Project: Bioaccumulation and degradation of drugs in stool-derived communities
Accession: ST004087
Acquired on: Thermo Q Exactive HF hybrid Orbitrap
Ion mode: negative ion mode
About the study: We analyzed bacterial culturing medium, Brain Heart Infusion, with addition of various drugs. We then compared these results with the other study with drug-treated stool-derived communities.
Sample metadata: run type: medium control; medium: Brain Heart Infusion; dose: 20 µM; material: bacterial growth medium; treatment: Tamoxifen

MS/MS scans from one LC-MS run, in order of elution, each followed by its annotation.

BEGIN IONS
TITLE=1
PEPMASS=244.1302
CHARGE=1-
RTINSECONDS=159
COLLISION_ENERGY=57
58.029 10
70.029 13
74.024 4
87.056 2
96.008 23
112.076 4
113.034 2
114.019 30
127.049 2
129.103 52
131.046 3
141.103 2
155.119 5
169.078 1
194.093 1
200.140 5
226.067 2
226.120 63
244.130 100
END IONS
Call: Ion formula C10H18N3O4-; adduct and structure open. Confidence 1.00.

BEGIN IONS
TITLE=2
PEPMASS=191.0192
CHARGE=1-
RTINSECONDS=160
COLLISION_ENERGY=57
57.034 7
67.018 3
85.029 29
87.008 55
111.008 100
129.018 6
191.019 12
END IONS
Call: Putatively Citric acid (C6H8O7, [M-H]-): O=C(O)CC(O)(CC(=O)O)C(=O)O No standard was run, so an isomer is possible.

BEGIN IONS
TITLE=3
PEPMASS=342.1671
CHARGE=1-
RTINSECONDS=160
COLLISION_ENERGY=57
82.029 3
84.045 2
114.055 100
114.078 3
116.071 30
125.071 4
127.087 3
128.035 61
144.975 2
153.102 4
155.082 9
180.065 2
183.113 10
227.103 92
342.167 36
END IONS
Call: Ion formula C15H24N3O6-; adduct and structure open. Likely class: Carboxylic acids and derivatives. Confidence 0.99.

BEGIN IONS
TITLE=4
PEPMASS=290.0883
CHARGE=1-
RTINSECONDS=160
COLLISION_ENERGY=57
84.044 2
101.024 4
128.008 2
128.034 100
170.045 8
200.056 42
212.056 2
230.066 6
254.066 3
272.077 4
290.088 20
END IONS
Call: Likely formula C11H17NO8 ([M-H]-, ion C11H16NO8-). Confidence 0.99.
Candidates for C11H17NO8 [M-H]-, with the chance of each: 0.30 N-Fructosyl pyroglutamate, O=C(O)C1CCC(=O)N1CC1(O)OC(CO)C(O)C1O; 0.17 O=C(O)C1CCC(=O)N1CC1(O)OCC(O)C(O)C1O; 0.05 O=C(CN1C(=O)CCC1C(=O)O)C(O)C(O)C(O)CO; 0.48 other

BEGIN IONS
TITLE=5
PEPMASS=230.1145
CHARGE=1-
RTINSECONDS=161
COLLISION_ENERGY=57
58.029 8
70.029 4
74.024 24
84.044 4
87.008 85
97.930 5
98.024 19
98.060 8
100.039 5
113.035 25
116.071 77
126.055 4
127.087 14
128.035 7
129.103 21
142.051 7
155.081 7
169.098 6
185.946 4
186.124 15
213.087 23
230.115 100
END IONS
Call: Ion formula C9H16N3O4-; adduct and structure open. Confidence 1.00.

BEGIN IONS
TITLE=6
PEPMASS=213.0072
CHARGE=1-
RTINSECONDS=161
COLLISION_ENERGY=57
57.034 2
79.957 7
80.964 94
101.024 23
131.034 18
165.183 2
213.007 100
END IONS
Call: Likely formula C5H10O7S ([M-H]-, ion C5H9O7S-). Confidence 0.97.
Candidates for C5H10O7S [M-H]-, with the chance of each: 0.08 O=C(O)CCC(O)C(O)S(=O)(=O)O (in silico); 0.04 3,4,5-trihydroxyoxane-2-sulfonic acid, O=S(=O)(O)C1OCC(O)C(O)C1O; 0.88 other

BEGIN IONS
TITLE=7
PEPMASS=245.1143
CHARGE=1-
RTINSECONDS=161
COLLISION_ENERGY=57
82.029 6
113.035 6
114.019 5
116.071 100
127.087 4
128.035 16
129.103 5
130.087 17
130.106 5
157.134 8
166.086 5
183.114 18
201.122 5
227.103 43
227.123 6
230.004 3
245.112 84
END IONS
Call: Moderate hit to Val-Glu, CC(C)C(N)C(=O)NC(CCC(=O)O)C(=O)O; C10H18N2O5 as [M-H]-. The formula is firmer than the structure.

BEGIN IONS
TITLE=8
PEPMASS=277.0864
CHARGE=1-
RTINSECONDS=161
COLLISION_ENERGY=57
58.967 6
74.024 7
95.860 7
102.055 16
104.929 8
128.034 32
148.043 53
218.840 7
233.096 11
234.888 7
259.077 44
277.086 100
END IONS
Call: Ion formula C10H17N2O5S-; adduct and structure open. Likely class: Carboxylic acids and derivatives. Confidence 1.00.

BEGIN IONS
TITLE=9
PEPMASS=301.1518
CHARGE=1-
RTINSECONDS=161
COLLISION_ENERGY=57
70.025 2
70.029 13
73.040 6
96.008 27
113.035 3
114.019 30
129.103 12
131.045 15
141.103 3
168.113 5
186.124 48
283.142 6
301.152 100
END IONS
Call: Ion formula C12H21N4O5-; adduct and structure open. Confidence 1.00.

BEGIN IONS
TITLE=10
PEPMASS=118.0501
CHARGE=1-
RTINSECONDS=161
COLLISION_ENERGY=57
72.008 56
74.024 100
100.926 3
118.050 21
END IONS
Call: [M-H]- of C4H9NO3: threonine, CC(O)C(N)C(=O)O. Likely class: Carboxylic acids and derivatives. Confidence 0.93.
Candidates for C4H9NO3 [M-H]-, with the chance of each: 0.93 threonine, CC(O)C(N)C(=O)O; 0.07 other

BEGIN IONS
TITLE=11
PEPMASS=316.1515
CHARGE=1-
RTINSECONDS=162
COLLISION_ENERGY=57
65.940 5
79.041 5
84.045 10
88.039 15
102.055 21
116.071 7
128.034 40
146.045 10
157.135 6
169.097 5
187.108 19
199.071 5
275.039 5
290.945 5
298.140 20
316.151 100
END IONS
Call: Ion formula C13H22N3O6-; adduct and structure open. Confidence 1.00.

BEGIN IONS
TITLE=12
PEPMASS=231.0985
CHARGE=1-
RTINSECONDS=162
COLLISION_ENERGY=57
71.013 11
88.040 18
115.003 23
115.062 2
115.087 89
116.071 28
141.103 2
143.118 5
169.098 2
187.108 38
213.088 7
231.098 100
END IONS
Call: Ion formula C9H15N2O5-; adduct and structure open. Confidence 1.00.

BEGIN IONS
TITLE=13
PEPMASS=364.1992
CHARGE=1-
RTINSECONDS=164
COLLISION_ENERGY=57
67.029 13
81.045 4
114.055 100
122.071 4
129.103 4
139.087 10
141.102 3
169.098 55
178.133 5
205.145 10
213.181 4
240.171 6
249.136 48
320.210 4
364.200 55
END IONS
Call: Ion formula C17H26N5O4-; adduct and structure open. Confidence 1.00.

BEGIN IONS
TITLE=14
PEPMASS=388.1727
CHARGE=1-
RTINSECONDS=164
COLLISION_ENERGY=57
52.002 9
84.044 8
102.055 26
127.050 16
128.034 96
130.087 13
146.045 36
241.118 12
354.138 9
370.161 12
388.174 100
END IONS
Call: Ion formula C16H26N3O8-; adduct and structure open. Confidence 1.00.

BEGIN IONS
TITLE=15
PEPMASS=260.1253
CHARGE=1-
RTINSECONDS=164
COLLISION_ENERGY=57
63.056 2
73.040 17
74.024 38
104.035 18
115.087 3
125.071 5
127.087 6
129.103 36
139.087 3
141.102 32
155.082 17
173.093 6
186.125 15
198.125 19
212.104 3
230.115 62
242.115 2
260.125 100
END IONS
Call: The ion is best explained as C10H18N3O5-.

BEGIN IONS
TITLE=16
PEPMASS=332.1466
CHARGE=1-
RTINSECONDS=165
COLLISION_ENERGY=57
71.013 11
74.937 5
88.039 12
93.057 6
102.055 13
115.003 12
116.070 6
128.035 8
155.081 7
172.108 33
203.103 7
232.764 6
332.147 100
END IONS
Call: Ion formula C13H22N3O7-; adduct and structure open. Confidence 1.00.

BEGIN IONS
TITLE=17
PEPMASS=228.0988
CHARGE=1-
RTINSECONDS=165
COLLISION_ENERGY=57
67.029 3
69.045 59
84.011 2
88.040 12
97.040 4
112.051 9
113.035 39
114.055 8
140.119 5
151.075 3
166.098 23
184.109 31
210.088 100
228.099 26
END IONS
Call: Likely formula C9H15N3O4 ([M-H]-, ion C9H14N3O4-). Confidence 0.98.

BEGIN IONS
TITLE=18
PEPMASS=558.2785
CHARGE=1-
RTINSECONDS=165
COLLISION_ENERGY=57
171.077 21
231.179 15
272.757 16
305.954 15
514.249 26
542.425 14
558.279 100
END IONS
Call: Not annotated.

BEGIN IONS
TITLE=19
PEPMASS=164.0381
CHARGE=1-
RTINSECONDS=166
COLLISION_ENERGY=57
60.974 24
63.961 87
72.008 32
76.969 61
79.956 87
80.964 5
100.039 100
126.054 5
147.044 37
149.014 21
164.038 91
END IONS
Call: C5H11NO3S, seen as [M-H]-. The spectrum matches Methionine sulfoxide, C(=O)(O)C(N)CCS(C)=O (MSI level 2).

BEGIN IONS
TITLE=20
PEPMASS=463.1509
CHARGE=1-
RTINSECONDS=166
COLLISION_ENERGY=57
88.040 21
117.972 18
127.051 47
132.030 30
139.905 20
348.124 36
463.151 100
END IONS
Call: Not annotated.

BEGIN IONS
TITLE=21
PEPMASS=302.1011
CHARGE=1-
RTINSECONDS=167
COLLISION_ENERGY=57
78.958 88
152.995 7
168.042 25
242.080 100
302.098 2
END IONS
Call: Ion formula C9H21NO8P-; adduct and structure open. Likely class: Organic phosphoric acids and derivatives. Confidence 1.00.
Candidates, with the chance of each: 0.28 Glycero-3-phosphocholine, C[N+](C)(C)CCOP(=O)([O-])OCC(O)CO as [M+HCOO]-; 0.09 CN(C)CCOP(=O)(O)OCC(O)CO as [M+CH3COO]-; 0.05 beta-glycerylphosphocholine, C[N+](C)(C)CCOP(=O)([O-])OC(CO)CO as [M+HCOO]-; 0.58 other

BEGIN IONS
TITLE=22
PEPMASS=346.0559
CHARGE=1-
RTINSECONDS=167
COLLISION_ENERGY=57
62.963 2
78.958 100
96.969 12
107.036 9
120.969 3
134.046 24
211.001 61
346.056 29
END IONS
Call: C10H14N5O7P, seen as [M-H]-. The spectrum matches 3'-AMP, Nc1ncnc2c1ncn2C1OC(CO)C(OP(=O)(O)O)C1O (MSI level 2). A positional isomer or stereoisomer could give the same spectrum.

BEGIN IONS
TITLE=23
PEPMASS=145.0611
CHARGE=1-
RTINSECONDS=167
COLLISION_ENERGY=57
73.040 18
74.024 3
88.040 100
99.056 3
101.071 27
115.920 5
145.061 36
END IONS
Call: Ion formula C5H9N2O3-; adduct and structure open. Possibly formed in the source. Confidence 1.00.

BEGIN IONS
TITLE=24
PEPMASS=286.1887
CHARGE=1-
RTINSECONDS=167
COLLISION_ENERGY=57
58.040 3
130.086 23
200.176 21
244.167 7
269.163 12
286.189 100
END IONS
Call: Likely formula C12H25N5O3 ([M-H]-, ion C12H24N5O3-). Confidence 1.00.
Candidates for C12H25N5O3 [M-H]-, with the chance of each: 0.28 Arginylleucine, CC(C)CC(NC(=O)C(N)CCCNC(=N)N)C(=O)O; 0.14 CCC(C)C(NC(=O)C(N)CCCN=C(N)N)C(=O)O; 0.58 other

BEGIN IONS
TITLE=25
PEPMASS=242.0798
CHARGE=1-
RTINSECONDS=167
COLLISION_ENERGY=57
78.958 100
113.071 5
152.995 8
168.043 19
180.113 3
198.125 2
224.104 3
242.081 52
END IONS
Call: Ion formula C7H17NO6P-; adduct and structure open. Likely class: Organic phosphoric acids and derivatives. Confidence 1.00.
